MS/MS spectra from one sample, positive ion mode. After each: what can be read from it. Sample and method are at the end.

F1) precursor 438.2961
Peak: 98.986, Intensity: 26; Peak: 155.010, Intensity: 58 (C3H8O5P+); Peak: 266.283, Intensity: 999 (C18H36N+); Peak: 267.287, Intensity: 203; Peak: 284.294, Intensity: 183 (C18H38NO+); Peak: 285.293, Intensity: 31; Peak: 364.256, Intensity: 38; Peak: 420.284, Intensity: 35 (C21H43NO5P+ (loss of H2O))
Result: C21H44NO6P, seen as [M+H]+: LPE O-16:1. tR 413 s.

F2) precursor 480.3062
Peak: 81.071, Intensity: 87; Peak: 97.104, Intensity: 85; Peak: 109.101, Intensity: 231 (C8H13+); Peak: 110.070, Intensity: 85; Peak: 110.103, Intensity: 95; Peak: 141.128, Intensity: 91 (C9H17O+); Peak: 149.134, Intensity: 139; Peak: 216.062, Intensity: 96 (C5H15NO6P+); Peak: 242.196, Intensity: 82; Peak: 250.997, Intensity: 80; Peak: 252.126, Intensity: 118; Peak: 257.089, Intensity: 86; Peak: 306.284, Intensity: 103; Peak: 308.288, Intensity: 95; Peak: 309.295, Intensity: 92; Peak: 337.286, Intensity: 176 (C18H42O3P+); Peak: 339.287, Intensity: 999 (C21H39O3+); Peak: 340.289, Intensity: 145
Result: Lipid: LPE 18:1 (C23H46NO7P, [M+H]+). The chain is known only by its carbons and double bonds. tR 390 s.

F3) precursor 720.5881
Peak: 120.967, Intensity: 78 (C2H2O4P+); Peak: 125.001, Intensity: 32; Peak: 184.073, Intensity: 999; Peak: 185.073, Intensity: 103; Peak: 206.929, Intensity: 50; Peak: 211.091, Intensity: 41; Peak: 246.124, Intensity: 48 (C11H21NO3P+); Peak: 286.136, Intensity: 35; Peak: 293.018, Intensity: 36; Peak: 337.094, Intensity: 31; Peak: 357.212, Intensity: 34; Peak: 407.150, Intensity: 36; Peak: 430.082, Intensity: 33; Peak: 480.369, Intensity: 45; Peak: 536.487, Intensity: 34; Peak: 561.760, Intensity: 31; Peak: 577.524, Intensity: 108; Peak: 653.381, Intensity: 31
Result: [M+H]+ of PC O-32:0, C40H82NO7P (rule-based lipid annotation). Only the total of carbons and double bonds is known. tR 418 s.

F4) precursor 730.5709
Peak: 81.076, Intensity: 46; Peak: 135.117, Intensity: 58 (C10H15+); Peak: 184.072, Intensity: 999; Peak: 185.080, Intensity: 113 (C9H13O4+); Peak: 247.241, Intensity: 52 (C18H31+); Peak: 265.252, Intensity: 60 (C18H33O+); Peak: 337.275, Intensity: 172 (C21H37O3+); Peak: 338.271, Intensity: 91 (C20H36NO3+); Peak: 339.287, Intensity: 345 (C21H39O3+); Peak: 340.286, Intensity: 88 (C20H38NO3+); Peak: 365.317, Intensity: 80; Peak: 366.314, Intensity: 45; Peak: 390.271, Intensity: 52; Peak: 392.288, Intensity: 126 (C20H43NO4P+); Peak: 393.291, Intensity: 115; Peak: 478.325, Intensity: 51 (C24H49NO6P+); Peak: 589.574, Intensity: 60; Peak: 635.740, Intensity: 48
Result: Ion formula C41H81NO7P+; adduct and structure open. Likely class: Glycerophospholipids. tR 411 s.

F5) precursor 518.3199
Peak: 104.107, Intensity: 169 (C5H14NO+); Peak: 124.997, Intensity: 32; Peak: 125.135, Intensity: 28; Peak: 146.983, Intensity: 148; Peak: 174.982, Intensity: 30; Peak: 184.077, Intensity: 35; Peak: 239.233, Intensity: 41; Peak: 240.102, Intensity: 31; Peak: 313.272, Intensity: 152 (C19H37O3+); Peak: 314.275, Intensity: 65; Peak: 367.003, Intensity: 31; Peak: 459.246, Intensity: 999 (C21H41NaO7P+ (loss of C3H9N)); Peak: 460.252, Intensity: 137; Peak: 461.258, Intensity: 43; Peak: 461.310, Intensity: 31; Peak: 478.328, Intensity: 30; Peak: 479.331, Intensity: 46; Peak: 518.326, Intensity: 73 (C24H50NNaO7P+ (precursor))
Result: [M+Na]+ of LPC 16:0, C24H50NO7P. tR 404 s.

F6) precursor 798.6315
Peak: 137.063, Intensity: 37; Peak: 141.066, Intensity: 54 (C4H14O3P+); Peak: 184.073, Intensity: 999; Peak: 185.077, Intensity: 142; Peak: 186.075, Intensity: 36; Peak: 201.115, Intensity: 40; Peak: 280.256, Intensity: 42; Peak: 313.279, Intensity: 52; Peak: 317.035, Intensity: 41; Peak: 357.207, Intensity: 41 (C22H29O4+); Peak: 472.311, Intensity: 38; Peak: 586.103, Intensity: 38; Peak: 615.524, Intensity: 38; Peak: 655.550, Intensity: 37; Peak: 659.595, Intensity: 36; Peak: 722.148, Intensity: 52; Peak: 735.521, Intensity: 45; Peak: 796.627, Intensity: 52
Result: ether phosphatidylcholine; PC O-38:3; C46H88NO7P; [M+H]+. tR 422 s.

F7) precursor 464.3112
Peak: 77.041, Intensity: 34; Peak: 95.085, Intensity: 109 (C7H11+); Peak: 108.080, Intensity: 30; Peak: 109.103, Intensity: 48; Peak: 111.121, Intensity: 31; Peak: 131.041, Intensity: 33; Peak: 152.153, Intensity: 31; Peak: 155.009, Intensity: 60 (C3H8O5P+); Peak: 156.942, Intensity: 33; Peak: 208.208, Intensity: 31; Peak: 292.298, Intensity: 999 (C20H38N+); Peak: 293.299, Intensity: 269; Peak: 310.310, Intensity: 332 (C20H40NO+); Peak: 311.314, Intensity: 48; Peak: 390.266, Intensity: 31; Peak: 446.299, Intensity: 30; Peak: 449.246, Intensity: 31; Peak: 464.306, Intensity: 129
Result: Likely formula C23H46NO6P ([M+H]+, ion C23H47NO6P+). Likely class: Glycerophospholipids. tR 423 s.
Ranked candidates for C23H46NO6P [M+H]+: CCCCCC=CCC=CCCCCCCCCNCCOP(=O)(O)OCC(O)CO (in silico) (0.14); none of these (0.86)

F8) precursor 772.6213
Peak: 86.098, Intensity: 70 (C5H12N+); Peak: 110.072, Intensity: 73; Peak: 125.132, Intensity: 74 (C9H17+); Peak: 136.078, Intensity: 71; Peak: 172.081, Intensity: 77; Peak: 184.072, Intensity: 999; Peak: 185.078, Intensity: 106; Peak: 263.133, Intensity: 63; Peak: 264.269, Intensity: 64 (C18H34N+); Peak: 312.125, Intensity: 70; Peak: 326.133, Intensity: 79 (C12H25NO7P+); Peak: 437.207, Intensity: 63; Peak: 438.200, Intensity: 71; Peak: 440.317, Intensity: 63; Peak: 556.925, Intensity: 90; Peak: 629.302, Intensity: 69; Peak: 629.538, Intensity: 108; Peak: 772.625, Intensity: 91 (C44H87NO7P+ (precursor))
Result: [M+H]+ of PC O-36:2, C44H86NO7P (rule-based lipid annotation). Only the total of carbons and double bonds is known. tR 369 s.

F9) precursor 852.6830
Peak: 123.114, Intensity: 70; Peak: 184.044, Intensity: 67; Peak: 184.075, Intensity: 999; Peak: 287.152, Intensity: 75; Peak: 298.112, Intensity: 81; Peak: 302.169, Intensity: 76; Peak: 314.945, Intensity: 74; Peak: 399.188, Intensity: 71; Peak: 409.206, Intensity: 82; Peak: 441.271, Intensity: 69; Peak: 506.363, Intensity: 75 (C26H53NO6P+); Peak: 590.573, Intensity: 79; Peak: 605.545, Intensity: 131; Peak: 665.026, Intensity: 72; Peak: 670.578, Intensity: 66 (C43H76NO4+); Peak: 738.888, Intensity: 66; Peak: 835.684, Intensity: 71; Peak: 850.691, Intensity: 162
Result: [M+H]+ of PC O-42:4, C50H94NO7P (rule-based lipid annotation). tR 437 s.

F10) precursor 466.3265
Peak: 84.081, Intensity: 31; Peak: 155.009, Intensity: 30; Peak: 294.313, Intensity: 999 (C20H40N+); Peak: 295.315, Intensity: 236; Peak: 296.321, Intensity: 29; Peak: 312.324, Intensity: 245 (C20H42NO+); Peak: 313.325, Intensity: 48; Peak: 392.288, Intensity: 30; Peak: 448.315, Intensity: 35; Peak: 466.327, Intensity: 33 (C23H49NO6P+ (precursor))
Result: Ion formula C23H49NO6P+; adduct and structure open. tR 452 s.

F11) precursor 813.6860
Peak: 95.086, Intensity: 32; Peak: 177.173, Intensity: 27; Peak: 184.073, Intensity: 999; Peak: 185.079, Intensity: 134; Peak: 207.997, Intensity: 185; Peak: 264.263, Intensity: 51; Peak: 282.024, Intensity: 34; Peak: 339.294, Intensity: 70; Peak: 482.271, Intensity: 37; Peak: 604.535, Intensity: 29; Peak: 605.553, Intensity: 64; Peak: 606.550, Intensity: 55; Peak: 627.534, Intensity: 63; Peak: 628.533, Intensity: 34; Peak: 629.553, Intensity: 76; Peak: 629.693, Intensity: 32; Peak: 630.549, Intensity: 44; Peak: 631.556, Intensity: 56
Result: Lipid: SM 42:2;O2 (C47H93N2O6P, [M+H]+). tR 414 s.

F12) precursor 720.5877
Peak: 120.967, Intensity: 57 (C2H2O4P+); Peak: 164.009, Intensity: 66 (C4H7NO4P+); Peak: 183.083, Intensity: 65; Peak: 184.074, Intensity: 999; Peak: 185.078, Intensity: 130; Peak: 253.144, Intensity: 102 (C14H21O4+); Peak: 265.246, Intensity: 55; Peak: 301.128, Intensity: 59; Peak: 307.153, Intensity: 54; Peak: 308.132, Intensity: 88; Peak: 340.292, Intensity: 72; Peak: 437.186, Intensity: 96; Peak: 463.371, Intensity: 61; Peak: 502.814, Intensity: 88; Peak: 518.491, Intensity: 55; Peak: 577.509, Intensity: 96; Peak: 661.257, Intensity: 62; Peak: 718.005, Intensity: 72
Result: Lipid: PC O-32:0 (C40H82NO7P, [M+H]+). tR 388 s.

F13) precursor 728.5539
Peak: 95.087, Intensity: 83; Peak: 107.090, Intensity: 95; Peak: 121.102, Intensity: 88 (C9H13+); Peak: 135.119, Intensity: 67; Peak: 184.073, Intensity: 449; Peak: 265.252, Intensity: 78 (C18H33O+); Peak: 337.272, Intensity: 795 (C21H37O3+); Peak: 338.277, Intensity: 111; Peak: 339.288, Intensity: 999 (C21H39O3+); Peak: 340.291, Intensity: 238; Peak: 363.292, Intensity: 250; Peak: 390.273, Intensity: 77 (C20H41NO4P+); Peak: 392.287, Intensity: 251; Peak: 585.520, Intensity: 107 (C39H69O3+); Peak: 587.535, Intensity: 165 (C39H71O3+); Peak: 588.541, Intensity: 77; Peak: 589.555, Intensity: 139 (C39H73O3+); Peak: 590.559, Intensity: 64
Result: Ion formula C41H79NO7P+; adduct and structure open. Likely class: Glycerophospholipids. tR 452 s.

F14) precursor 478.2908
Peak: 83.085, Intensity: 93 (C6H11+); Peak: 94.073, Intensity: 85; Peak: 97.098, Intensity: 106; Peak: 98.989, Intensity: 115; Peak: 109.101, Intensity: 148 (C8H13+); Peak: 121.099, Intensity: 121; Peak: 123.118, Intensity: 222 (C9H15+); Peak: 133.099, Intensity: 101; Peak: 135.117, Intensity: 205 (C10H15+); Peak: 230.975, Intensity: 88; Peak: 306.279, Intensity: 240 (C20H36NO+); Peak: 310.314, Intensity: 93; Peak: 314.955, Intensity: 80; Peak: 337.272, Intensity: 999 (C21H37O3+); Peak: 338.273, Intensity: 236; Peak: 339.290, Intensity: 399 (C21H39O3+); Peak: 386.052, Intensity: 83; Peak: 452.227, Intensity: 90
Result: LPE 18:2, C23H44NO7P, [M+H]+; lysophosphatidylethanolamine by its class-specific fragments. tR 382 s.

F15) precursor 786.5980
Peak: 86.097, Intensity: 23; Peak: 124.998, Intensity: 27; Peak: 184.074, Intensity: 999; Peak: 185.073, Intensity: 40; Peak: 265.250, Intensity: 22; Peak: 267.268, Intensity: 25; Peak: 268.266, Intensity: 30; Peak: 339.293, Intensity: 35; Peak: 341.304, Intensity: 24; Peak: 352.283, Intensity: 35; Peak: 601.516, Intensity: 31; Peak: 603.530, Intensity: 159; Peak: 604.537, Intensity: 63 (C35H75NO4P+); Peak: 605.548, Intensity: 454 (C39H73O4+); Peak: 606.552, Intensity: 45; Peak: 784.591, Intensity: 34; Peak: 786.597, Intensity: 26
Result: PC 36:2, C44H84NO8P, [M+H]+; phosphatidylcholine by its class-specific fragments. tR 411 s.

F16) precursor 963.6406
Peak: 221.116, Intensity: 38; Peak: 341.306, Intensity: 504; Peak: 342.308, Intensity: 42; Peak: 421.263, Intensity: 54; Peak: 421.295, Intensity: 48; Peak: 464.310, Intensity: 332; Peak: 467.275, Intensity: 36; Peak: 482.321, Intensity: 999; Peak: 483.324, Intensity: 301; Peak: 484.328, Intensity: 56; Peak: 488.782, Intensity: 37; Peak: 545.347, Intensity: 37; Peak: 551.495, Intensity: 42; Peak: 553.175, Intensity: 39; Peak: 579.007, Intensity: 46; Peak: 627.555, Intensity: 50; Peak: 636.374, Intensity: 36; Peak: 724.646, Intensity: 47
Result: Ion formula C46H97N2O14P2+; adduct and structure open. Likely class: Glycerophospholipids. tR 441 s.

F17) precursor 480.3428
Peak: 86.099, Intensity: 93; Peak: 98.989, Intensity: 51; Peak: 104.108, Intensity: 240 (C5H14NO+); Peak: 107.084, Intensity: 30; Peak: 125.000, Intensity: 360 (C2H6O4P+); Peak: 149.132, Intensity: 31; Peak: 166.064, Intensity: 34; Peak: 181.024, Intensity: 207 (C5H10O5P+); Peak: 184.074, Intensity: 999; Peak: 240.097, Intensity: 202 (C8H19NO5P+); Peak: 241.101, Intensity: 55; Peak: 281.165, Intensity: 34; Peak: 308.290, Intensity: 31; Peak: 339.290, Intensity: 125 (C21H39O3+); Peak: 358.910, Intensity: 31; Peak: 360.013, Intensity: 33; Peak: 421.210, Intensity: 60; Peak: 480.344, Intensity: 256 (C24H51NO6P+ (precursor))
Result: Likely formula C24H50NO6P ([M+H]+, ion C24H51NO6P+). Likely class: Glycerophospholipids. tR 415 s.

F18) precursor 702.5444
Peak: 98.989, Intensity: 34; Peak: 121.103, Intensity: 34; Peak: 177.164, Intensity: 31; Peak: 184.074, Intensity: 999; Peak: 185.078, Intensity: 36; Peak: 265.254, Intensity: 65 (C18H33O+); Peak: 266.283, Intensity: 67 (C18H36N+); Peak: 279.267, Intensity: 79 (C19H35O+); Peak: 295.279, Intensity: 31; Peak: 308.291, Intensity: 50; Peak: 337.273, Intensity: 107 (C21H37O3+); Peak: 338.276, Intensity: 54; Peak: 339.290, Intensity: 471 (C21H39O3+); Peak: 340.289, Intensity: 84; Peak: 364.257, Intensity: 232 (C18H39NO4P+); Peak: 396.104, Intensity: 33; Peak: 438.297, Intensity: 36; Peak: 561.523, Intensity: 41 (C37H69O3+)
Result: Ion formula C39H77NO7P+; adduct and structure open. Likely class: Glycerophospholipids. tR 419 s.

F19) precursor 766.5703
Peak: 89.062, Intensity: 85; Peak: 115.078, Intensity: 70; Peak: 146.984, Intensity: 84 (C4H4O4P+); Peak: 184.072, Intensity: 999; Peak: 184.098, Intensity: 113 (C9H14NO3+); Peak: 185.081, Intensity: 94 (C9H13O4+); Peak: 187.106, Intensity: 62; Peak: 214.154, Intensity: 61; Peak: 225.036, Intensity: 89; Peak: 230.161, Intensity: 65; Peak: 267.265, Intensity: 72 (C18H35O+); Peak: 458.223, Intensity: 72; Peak: 522.468, Intensity: 61 (C36H60NO+); Peak: 585.548, Intensity: 73; Peak: 619.348, Intensity: 80; Peak: 627.547, Intensity: 110 (C38H76O4P+); Peak: 628.537, Intensity: 76 (C37H75NO4P+); Peak: 725.493, Intensity: 97
Result: Ion formula C44H81NO7P+; adduct and structure open. Likely class: Glycerophospholipids. tR 439 s.

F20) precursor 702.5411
Peak: 95.085, Intensity: 47 (C7H11+); Peak: 121.100, Intensity: 39; Peak: 124.999, Intensity: 49 (C2H6O4P+); Peak: 184.073, Intensity: 999; Peak: 247.239, Intensity: 29; Peak: 266.287, Intensity: 92; Peak: 279.268, Intensity: 86 (C19H35O+); Peak: 313.267, Intensity: 40; Peak: 337.271, Intensity: 184 (C21H37O3+); Peak: 338.276, Intensity: 57; Peak: 339.287, Intensity: 730 (C21H39O3+); Peak: 340.292, Intensity: 164; Peak: 341.295, Intensity: 44; Peak: 364.262, Intensity: 73; Peak: 365.266, Intensity: 22; Peak: 438.301, Intensity: 26; Peak: 462.293, Intensity: 33; Peak: 562.517, Intensity: 26
Result: Ion formula C39H77NO7P+; adduct and structure open. Likely class: Glycerophospholipids. tR 448 s.

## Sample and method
Organism: Homo sapiens
MS platform: maXis
Preparation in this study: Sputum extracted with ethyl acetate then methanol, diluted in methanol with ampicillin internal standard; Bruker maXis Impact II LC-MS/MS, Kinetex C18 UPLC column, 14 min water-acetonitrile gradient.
Clinical group: cystic fibrosis
Method: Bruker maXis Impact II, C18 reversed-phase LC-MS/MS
Material: sputum
Extract: ethyl acetate and methanol
Data set: Longitudinal CF Sputum Samples
MassIVE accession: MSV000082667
